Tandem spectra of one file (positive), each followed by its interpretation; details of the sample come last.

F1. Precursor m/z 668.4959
strong (>30%): 210.1491 [C12H20NO2+] 668.4963 [C35H66N5O7+ precursor] 198.1490 [C11H20NO2+]
medium (5-30%): 209.1651 [C12H21N2O+] 170.1541 [C10H20NO+] 100.1121 [C6H14N+] 182.1540 [C11H20NO+] 650.4850 [C35H64N5O6+ loss of H2O] 314.2803 [C17H36N3O2+] 228.1597 [C12H22NO3+] 337.2126 [C18H29N2O4+] 471.3546 [C24H47N4O5+] 297.2539 [C17H33N2O2+] 424.3177 [C23H42N3O4+] 336.2283 [C18H30N3O3+] 128.0706 [C6H10NO2+] 111.0440 [C6H7O2+] 227.1756 [C12H23N2O2+] 453.3435 [C24H45N4O4+] 355.2239 [C18H31N2O5+] 140.0707 [C7H10NO2+] 454.3281 [C24H44N3O5+]
Call: Likely formula C35H65N5O7 ([M+H]+, ion C35H66N5O7+). Class: Fatty Acyls. RT = 6.8 min

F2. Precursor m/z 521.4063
strong (>30%): 521.4064 [C29H53N4O4+ precursor] 168.1748 [C11H22N+]
medium (5-30%): 100.1121 [C6H14N+] 210.1490 [C12H20NO2+] 209.1650 [C12H21N2O+] 503.3959 [C29H51N4O3+ loss of H2O] 394.3430 [C23H44N3O2+] 294.2542 [C17H32N3O+] 453.3439 [C24H45N4O4+ loss of C5H8] 182.1541 [C11H20NO+]
weak (<5%): 336.2285 [C18H30N3O3+] 277.2278 [C17H29N2O+] 295.2383 [C17H31N2O2+] 166.1592 [C11H20N+] 435.3338 [C24H43N4O3+ loss of C5H10O] 226.1915 [C12H24N3O+] 128.0706 [C6H10NO2+] 278.2115 [C17H28NO2+] 98.0965 [C6H12N+] 228.1597 [C12H22NO3+] 83.0857 [C6H11+] 326.2806 [C18H36N3O2+]
Call: Likely formula C29H52N4O4 ([M+H]+, ion C29H53N4O4+). RT = 7.1 min

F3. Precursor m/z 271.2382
strong (>30%): 184.1334 [C10H18NO2+ loss of C5H13N] 198.1490 [C11H20NO2+ loss of C4H11N] 156.1385 [C9H18NO+] 170.1541 [C10H20NO+] 271.2387 [C15H31N2O2+ precursor]
medium (5-30%): 88.1122 [C5H14N+] 215.0470 85.0650 [C5H9O+] 133.1013 [C10H13+] 107.0857 [C8H11+]
weak (<5%): 95.0855 [C7H11+] 253.2279 [C15H29N2O+ loss of H2O] 197.1650 [C11H21N2O+ loss of C4H10O] 193.1224 119.0858 [C9H11+] 81.0701 [C6H9+] 215.1072 183.1501 147.1170 109.1013 175.1119 93.0700
Call: Likely formula C15H30N2O2 ([M+H]+, ion C15H31N2O2+). RT = 7.4 min

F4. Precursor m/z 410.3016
strong (>30%): 198.1490 [C11H20NO2+] 196.1334 [C11H18NO2+] 170.1541 [C10H20NO+] 410.3032 [C22H40N3O4+ precursor] 114.0551 [C5H8NO2+] 323.1969 [C17H27N2O4+ loss of C5H13N]
medium (5-30%): 213.1601 [C11H21N2O2+] 375.1814 393.1923 329.1756 88.1122 [C5H14N+] 357.1702 347.1866 86.0602 [C4H8NO+] 357.2078 126.0550 [C6H8NO2+] 295.2019 [C16H27N2O3+] 85.0649 [C5H9O+] 315.1600 361.1661 375.2195
weak (<5%): 393.1525
Call: Likely formula C22H39N3O4 ([M+H]+, ion C22H40N3O4+). RT = 7.5 min

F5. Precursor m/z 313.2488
strong (>30%): 198.1491 [C11H20NO2+] 170.1541 [C10H20NO+] 226.1441 [C12H20NO3+ loss of C5H13N]
medium (5-30%): 98.0966 [C6H12N+] 81.0701 [C6H9+] 313.2479 [C17H33N2O3+ precursor] 99.0805 [C6H11O+] 116.1071 [C6H14NO+] 85.0650 [C5H9O+] 119.0857 [C9H11+] 107.0857 [C8H11+] 123.0806 [C8H11O+] 95.0857 [C7H11+] 88.1122 [C5H14N+] 97.0650 [C6H9O+] 121.1013 [C9H13+] 93.0701 [C7H9+] 217.1226 109.0649 [C7H9O+] 133.1014 [C10H13+] 235.1323 125.0962 [C8H13O+]
Call: Likely formula C17H32N2O3 ([M+H]+, ion C17H33N2O3+). RT = 7.5 min.
Possible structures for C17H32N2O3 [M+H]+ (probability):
- CCCCCNC(=O)CCCCC(=O)NCCCCCC=O (in silico), p=0.11
- not listed, p=0.89

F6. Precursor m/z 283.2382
strong (>30%): 198.1488 [C11H20NO2+ loss of C5H11N] 196.1332 [C11H18NO2+ loss of C5H13N] 170.1540 [C10H20NO+] 168.1384 [C10H18NO+] 283.2384 [C16H31N2O2+ precursor]
medium (5-30%): 88.1122 [C5H14N+] 86.0965 [C5H12N+] 111.0441 [C6H7O2+] 85.0649 [C5H9O+] 128.0706 [C6H10NO2+]
weak (<5%): 251.1279 223.1319 123.0805 [C8H11O+] 265.2273 [C16H29N2O+ loss of H2O] 112.0757 [C6H10NO+] 140.0706 [C7H10NO2+] 205.1222 195.1500 159.1170 145.1011 121.1011 197.1650
Call: Composition C16H31N2O2+; not identified further. RT = 7.6 min

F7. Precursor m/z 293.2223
strong (>30%): 184.1697 [C11H22NO+] 293.2227 [C17H29N2O2+ precursor]
medium (5-30%): 149.1326 [C11H17+] 107.0855 [C8H11+] 275.1644 81.0701 [C6H9+] 93.0699 [C7H9+]
weak (<5%): 82.0653 [C5H8N+] 121.1012 [C9H13+] 145.1011 [C11H13+] 95.0855 [C7H11+] 159.1169 123.0806 97.0649 215.1428 133.1013 109.1014 119.0857 233.1176 233.1535 257.1539 135.0805
Call: Composition C17H29N2O2+; not identified further. RT = 7.7 min

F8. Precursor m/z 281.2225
strong (>30%): 198.1489 [C11H20NO2+ loss of C5H9N] 170.1540 [C10H20NO+]
medium (5-30%): 84.0809 [C5H10N+] 166.1227 [C10H16NO+] 194.1176 [C11H16NO2+ loss of C5H13N]
weak (<5%): 110.0601 [C6H8NO+] 88.1122 [C5H14N+] 263.1645 85.0650 281.2238 [C16H29N2O2+ precursor] 107.0856 133.1012 245.1539 119.0855 161.0962 221.1166 121.1012 123.0804 81.0701 93.0699 95.0856 95.0492
Call: Composition C16H29N2O2+; not identified further. RT = 7.7 min

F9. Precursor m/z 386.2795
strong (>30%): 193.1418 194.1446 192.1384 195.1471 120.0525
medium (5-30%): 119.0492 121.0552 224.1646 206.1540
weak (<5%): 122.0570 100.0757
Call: Not annotated. RT = 7.9 min

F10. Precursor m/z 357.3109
strong (>30%): 84.0809 [C5H10N+] 357.3114 [C20H41N2O3+ precursor] 100.1121 [C6H14N+] 211.1443
medium (5-30%): 194.1177 [C11H16NO2+] 245.1862 [C12H25N2O3+] 209.1651 212.1283 128.0707 [C6H10NO2+] 227.1756 [C12H23N2O2+] 91.0578 184.1336 [C10H18NO2+]
weak (<5%): 111.1170 [C8H15+] 226.1440 85.0649 111.0442 117.1386 100.0757 166.1227 83.0858 198.1492
Call: Likely formula C20H40N2O3 ([M+H]+, ion C20H41N2O3+). Class: Fatty Acyls. RT = 8.0 min

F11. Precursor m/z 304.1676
strong (>30%): 175.0156 [C6H8O4P+] 231.0783 [C10H16O4P+ loss of C4H11N]
medium (5-30%): 287.1408 [C14H24O4P+ loss of NH3]
weak (<5%): 161.9914 93.0700 255.1224
Call: Likely formula C14H23O4P ([M+NH4]+, ion C14H27NO4P+). RT = 8.2 min.
Possible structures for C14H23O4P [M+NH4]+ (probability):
- dibutyl phenyl phosphate, CCCCOP(=O)(OCCCC)Oc1ccccc1, p=0.10
- (2,4-ditert-butylphenyl) dihydrogen phosphate, CC(C)(C)c1ccc(OP(=O)(O)O)c(C(C)(C)C)c1, p=0.09
- (3,5-ditert-butylphenyl) dihydrogen phosphate, CC(C)(C)c1cc(OP(=O)(O)O)cc(C(C)(C)C)c1, p=0.05
- not listed, p=0.76

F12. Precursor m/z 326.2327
strong (>30%): 294.2066 [C17H28NO3+ loss of CH4O] 149.1326 [C11H17+] 266.2116 [C16H28NO2+ loss of C2H4O2] 184.1697
medium (5-30%): 326.2321 [C18H32NO4+ precursor] 167.1431 [C11H19O+] 93.0699 [C7H9+] 97.0648 [C6H9O+] 107.0856 [C8H11+] 111.0441 81.0701 [C6H9+] 250.2167 121.1012 [C9H13+] 276.1958
weak (<5%): 109.1013 [C8H13+] 129.0547 115.0754 83.0493 83.0857 [C6H11+] 143.0703 [C7H11O3+] 95.0855 [C7H11+]
Call: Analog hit: FA 11:1 amide of valine | [M+H]+ | delta +42.0106 | +C2H2O. That gives C18H31NO4 ([M+H]+). Treat the relationship as a lead only. RT = 8.2 min

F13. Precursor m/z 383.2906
strong (>30%): 84.0809 [C5H10N+] 211.1442 [C11H19N2O2+]
medium (5-30%): 212.1282 [C11H18NO3+] 194.1176 [C11H16NO2+] 229.1549 [C11H21N2O3+] 81.0701 [C6H9+] 128.0707 [C6H10NO2+] 184.1333 [C10H18NO2+]
weak (<5%): 137.1325 [C10H17+] 192.1383 95.0856 85.0649 209.9775 100.0757 111.0441
Call: Tentative composition C21H39N2O4+. RT = 8.6 min

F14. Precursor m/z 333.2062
strong (>30%): 333.2065 [C20H29O4+ precursor] 315.1958 [C20H27O3+ loss of H2O] 95.0856 [C7H11+] 159.1170 [C12H15+] 119.0857 [C9H11+] 287.2011 [C19H27O2+ loss of CH2O2] 145.1012 [C11H13+] 109.1013 [C8H13+] 107.0856 [C8H11+] 81.0701 [C6H9+]
medium (5-30%): 137.0962 [C9H13O+] 171.1168 [C13H15+] 297.1854 [C20H25O2+ loss of 2 H2O] 123.0806 [C8H11O+] 121.1012 [C9H13+] 135.0806 [C9H11O+] 93.0700 [C7H9+] 157.1012 [C12H13+] 133.1012 [C10H13+] 105.0701 [C8H9+] 185.1326 [C14H17+] 121.0650 [C8H9O+]
Call: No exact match. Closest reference: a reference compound, CC1CCC2(CO)C(C(=O)O)=CCCC2C1(C)CCC(CO)CCO ([M+H-2H2O]+ 319.2268), shifted by +13.9793 (+O -H2). Ion formula C20H29O4+. The scaffold is a hypothesis. RT = 8.9 min

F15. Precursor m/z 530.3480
strong (>30%): 82.0654 [C5H8N+] 476.3174 [C31H42NO3+ loss of 3 H2O] 494.3286 145.1013 [C11H13+] 187.1485 [C14H19+] 135.0807 [C9H11O+] 159.1166 [C12H15+] 123.0806 [C8H11O+] 512.3405 119.0856 [C9H11+]
medium (5-30%): 94.0652 [C6H8N+] 107.0856 [C8H11+] 133.1014 [C10H13+] 149.0960 [C10H13O+] 121.1014 [C9H13+] 163.1120 [C11H15O+] 105.0700 [C8H9+] 157.1012 [C12H13+] 95.0856 [C7H11+] 112.0758 [C6H10NO+] 131.0857 [C10H11+] 93.0700 [C7H9+]
Call: Composition C31H48NO6+; not identified further. RT = 9.0 min

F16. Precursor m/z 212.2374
strong (>30%): 212.2373 [C14H30N+ precursor] 83.0857 [C6H11+]
medium (5-30%): 97.1013 [C7H13+] 111.1169 [C8H15+]
weak (<5%): 81.0701 [C6H9+] 176.1521 95.0858 [C7H11+] 109.0651 84.0809 [C5H10N+] 194.1165 134.1046 141.1387 136.1201 167.1544 85.0648 96.0888 107.0854 93.0699 85.1012 [C6H13+] 152.1069 166.1231 149.1324
Call: Composition C14H30N+; not identified further. RT = 9.1 min

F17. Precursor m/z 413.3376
strong (>30%): 115.0867 [C5H11N2O+]
medium (5-30%): 116.0707 [C5H10NO2+] 395.3277 [C23H43N2O3+ loss of H2O] 377.3169 [C23H41N2O2+ loss of 2 H2O]
weak (<5%): 243.0995 133.0969 81.0701 95.0856 141.0658 83.0858 143.0105 359.3065 107.0856 97.0762 396.3106 109.1012
Call: Likely formula C23H44N2O4 ([M+H]+, ion C23H45N2O4+). Class: Carboxylic acids and derivatives. RT = 9.5 min

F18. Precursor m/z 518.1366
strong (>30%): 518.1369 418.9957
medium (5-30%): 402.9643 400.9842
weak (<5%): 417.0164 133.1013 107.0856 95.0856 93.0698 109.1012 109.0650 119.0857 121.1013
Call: Unknown. RT = 9.6 min

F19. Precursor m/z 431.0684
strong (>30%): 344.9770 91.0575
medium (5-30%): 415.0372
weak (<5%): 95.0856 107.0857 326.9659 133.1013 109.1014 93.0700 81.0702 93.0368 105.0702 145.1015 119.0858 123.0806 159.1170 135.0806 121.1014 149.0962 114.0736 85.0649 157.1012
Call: Not annotated. RT = 9.7 min

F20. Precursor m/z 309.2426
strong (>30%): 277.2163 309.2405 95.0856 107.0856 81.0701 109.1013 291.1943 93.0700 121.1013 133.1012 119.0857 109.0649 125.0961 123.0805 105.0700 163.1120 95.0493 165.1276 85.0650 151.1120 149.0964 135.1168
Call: Unassigned. RT = 9.7 min

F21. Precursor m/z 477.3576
strong (>30%): 159.1170 [C12H15+] 119.0856 [C9H11+] 95.0856 [C7H11+] 107.0856 [C8H11+] 81.0701 [C6H9+] 175.1482 [C13H19+] 93.0700 [C7H9+] 105.0700 [C8H9+] 109.1012 [C8H13+] 133.1012 [C10H13+] 83.0493 [C5H7O+] 121.1012 [C9H13+] 177.1275 [C12H17O+] 145.1013 [C11H13+] 125.0962 [C8H13O+] 135.1169 [C10H15+] 147.1170 [C11H15+]
medium (5-30%): 95.0492 [C6H7O+] 131.0857 [C10H11+] 109.0649 [C7H9O+] 123.0805 [C8H11O+] 149.1326 [C11H17+]
Call: Likely formula C29H48O5 ([M+H]+, ion C29H49O5+). RT = 9.8 min

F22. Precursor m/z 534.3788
strong (>30%): 146.1177 [C7H16NO2+] 100.1121 [C6H14N+] 534.3793 [C31H52NO6+ precursor]
medium (5-30%): 109.1012 [C8H13+] 95.0856 [C7H11+] 109.0649 [C7H9O+] 107.0856 [C8H11+] 121.1013 [C9H13+] 389.2692 [C24H37O4+] 153.0549 [C8H9O3+] 119.0855 [C9H11+] 159.1170 [C12H15+] 133.1013 [C10H13+] 135.0805 [C9H11O+] 93.0700 [C7H9+] 81.0701 [C6H9+] 173.1327 [C13H17+] 161.0964 [C11H13O+] 145.1012 [C11H13+] 243.1384 [C16H19O2+] 261.1481 [C16H21O3+] 215.1434 [C15H19O+]
Call: Composition C31H52NO6+; not identified further. RT = 9.8 min

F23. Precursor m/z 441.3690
strong (>30%): 198.1489 [C11H20NO2+] 313.2487 [C17H33N2O3+] 226.1439 [C12H20NO3+]
medium (5-30%): 170.1540 [C10H20NO+] 98.0965 [C6H12N+] 441.3660 [C25H49N2O4+ precursor] 295.2382 [C17H31N2O2+] 81.0701 [C6H9+]
weak (<5%): 369.3115 [C21H41N2O3+ loss of C4H8O] 111.1169 [C8H15+] 116.1071 [C6H14NO+] 88.1122 99.0805 89.0598 85.0649 107.0856 95.0856 109.1012 93.0699 133.1013 121.1012 297.2534
Call: Composition C25H49N2O4+; not identified further. RT = 10.3 min

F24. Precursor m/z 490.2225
strong (>30%): 135.0805 [C9H11O+] 125.0598 [C7H9O2+] 97.0649 [C6H9O+]
medium (5-30%): 379.1542 [C23H23O5+] 255.1017 [C16H15O3+] 419.9961 139.1119 [C9H15O+] 79.0544 [C6H7+] 81.0700 [C6H9+] 95.0856 [C7H11+] 107.0857 [C8H11+] 133.1010 [C10H13+] 93.0699 [C7H9+] 109.1013 [C8H13+] 95.0492 [C6H7O+] 107.0489 [C7H7O+]
weak (<5%): 121.1012 [C9H13+] 109.0648 [C7H9O+] 123.0805 [C8H11O+] 151.1119 [C10H15O+] 91.0583 119.0857
Call: Likely formula C29H28O6 ([M+NH4]+, ion C29H32NO6+). RT = 10.3 min

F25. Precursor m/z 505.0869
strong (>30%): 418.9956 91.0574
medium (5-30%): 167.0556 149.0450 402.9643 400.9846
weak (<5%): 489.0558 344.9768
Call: Unassigned. RT = 10.3 min

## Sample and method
Source given for the study: environmental samples
Mass spectrometer: Q Exactive
Study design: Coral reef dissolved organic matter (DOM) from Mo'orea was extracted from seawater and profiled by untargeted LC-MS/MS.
Sample: material: seawater DOM (PPL extract); setting: coral reef, Mo'orea; method: Q Exactive LC-MS/MS, PPL extract
Project: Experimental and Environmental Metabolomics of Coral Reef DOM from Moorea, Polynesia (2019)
